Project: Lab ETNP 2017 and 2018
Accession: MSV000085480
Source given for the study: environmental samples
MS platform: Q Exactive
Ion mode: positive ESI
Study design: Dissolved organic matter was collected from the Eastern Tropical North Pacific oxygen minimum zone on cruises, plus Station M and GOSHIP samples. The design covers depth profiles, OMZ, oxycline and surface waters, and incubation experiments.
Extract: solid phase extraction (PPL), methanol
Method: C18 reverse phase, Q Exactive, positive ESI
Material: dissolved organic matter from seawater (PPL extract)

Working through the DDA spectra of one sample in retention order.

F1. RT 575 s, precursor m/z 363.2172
dominant, over 50%	107.0856 [C8H11+], 271.1691 [C18H23O2+ (C3H8O3 lost)], 285.1850 [C19H25O2+ (C2H6O3 lost)], 313.1431, 313.1798 [C20H25O3+ (CH6O2 lost)], 331.1909 [C20H27O4+ (CH4O lost)], 345.2065 [C21H29O4+ (H2O lost)], 363.2177 [C21H31O5+ precursor]
major, 15 to 50%	81.0700 [C6H9+], 93.0701 [C7H9+], 95.0856 [C7H11+], 105.0699 [C8H9+], 109.1015 [C8H13+], 119.0856 [C9H11+], 121.1011 [C9H13+], 133.1011 [C10H13+], 135.0806 [C9H11O+], 145.1013 [C11H13+], 147.0806 [C10H11O+], 149.0962 [C10H13O+], 157.1011 [C12H13+], 159.1170 [C12H15+], 161.0963 [C11H13O+], 171.1168 [C13H15+ (C8H16O5 lost)], 173.0960 [C12H13O+ (C9H18O4 lost)], 183.1170 [C14H15+ (C7H16O5 lost)], 197.1328 [C15H17+ (C6H14O5 lost)], 211.1129, 225.1284, 229.1229 [C15H17O2+ (C6H14O3 lost)], 239.1437, 243.1379 [C16H19O2+ (C5H12O3 lost)], 271.1332, 285.1487 [C18H21O3+ (C3H10O2 lost)], 289.1794 [C18H25O3+ (C3H6O2 lost)], 331.1539
ID: Composition C21H31O5+; not identified further. Estimated probability 1.00.

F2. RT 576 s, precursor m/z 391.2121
dominant, over 50%	149.0236 [C8H5O3+], 313.1799 [C20H25O3+ (C2H6O3 lost)], 391.2131 [C22H31O6+ precursor]
major, 15 to 50%	81.0702 [C6H9+], 93.0700 [C7H9+], 95.0492 [C6H7O+], 95.0856 [C7H11+], 105.0699 [C8H9+], 107.0858 [C8H11+], 109.0652 [C7H9O+], 109.1013 [C8H13+], 119.0855 [C9H11+], 121.1013 [C9H13+], 131.0856 [C10H11+], 133.1012 [C10H13+], 135.0805 [C9H11O+], 143.0857 [C11H11+], 145.1015 [C11H13+], 157.1015 [C12H13+], 159.1176 [C12H15+], 161.0962 [C11H13O+], 171.1171 [C13H15+], 173.0959 [C12H13O+], 175.1119 [C12H15O+], 183.1172 [C14H15+], 187.1120 [C13H15O+], 211.1129, 225.1281 [C16H17O+ (C6H14O5 lost)], 229.1218 [C15H17O2+ (C7H14O4 lost)], 239.1435 [C17H19O+ (C5H12O5 lost)], 281.1536 [C19H21O2+ (C3H10O4 lost)], 299.1637 [C19H23O3+ (C3H8O3 lost)], 331.1916 [C20H27O4+ (C2H4O2 lost)], 341.1749 [C21H25O4+ (CH6O2 lost)], 359.1863 [C21H27O5+ (CH4O lost)], 373.2006 [C22H29O5+ (H2O lost)]
ID: Composition C22H31O6+; not identified further. Estimated probability 1.00.

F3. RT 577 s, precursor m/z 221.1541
dominant, over 50%	221.1538 [C14H21O2+ precursor]
major, 15 to 50%	161.1326 [C12H17+ (C2H4O2 lost)]
minor, 4 to 15%	105.0700 [C8H9+ (C6H12O2 lost)], 119.0856 [C9H11+ (C5H10O2 lost)], 133.1013 [C10H13+ (C4H8O2 lost)], 147.0805 [C10H11O+ (C4H10O lost)], 147.1168 [C11H15+ (C3H6O2 lost)], 151.0755 [C9H11O2+ (C5H10 lost)], 161.0964 [C11H13O+ (C3H8O lost)], 175.1483 [C13H19+ (CH2O2 lost)], 185.1323 [C14H17+ (2 H2O lost)], 203.1431 [C14H19O+ (H2O lost)]
trace, up to 4%	81.0701 [C6H9+ (C8H12O2 lost)], 85.0285 [C4H5O2+ (C10H16 lost)], 91.0542 [C7H7+ (C7H14O2 lost)], 93.0700 [C7H9+ (C7H12O2 lost)], 95.0855 [C7H11+ (C7H10O2 lost)], 107.0855 [C8H11+ (C6H10O2 lost)], 109.0650 [C7H9O+ (C7H12O lost)], 109.1012 [C8H13+ (C6H8O2 lost)], 121.1013 [C9H13+ (C5H8O2 lost)], 123.0805 [C8H11O+ (C6H10O lost)], 135.1167 [C10H15+ (C4H6O2 lost)], 137.0960 [C9H13O+ (C5H8O lost)], 143.0856 [C11H11+ (C3H10O2 lost)], 145.1013 [C11H13+ (C3H8O2 lost)], 157.1012 [C12H13+ (C2H8O2 lost)], 159.1169 [C12H15+ (C2H6O2 lost)], 161.0598, 163.1119 [C11H15O+ (C3H6O lost)], 165.0912 [C10H13O2+ (C4H8 lost)], 175.1126 [C12H15O+ (C2H6O lost)], 179.1432 [C12H19O+ (C2H2O lost)], 189.0911, 189.1274 [C13H17O+ (CH4O lost)], 193.1590 [C13H21O+ (CO lost)]
ID: Composition C14H21O2+; not identified further. Estimated probability 1.00.
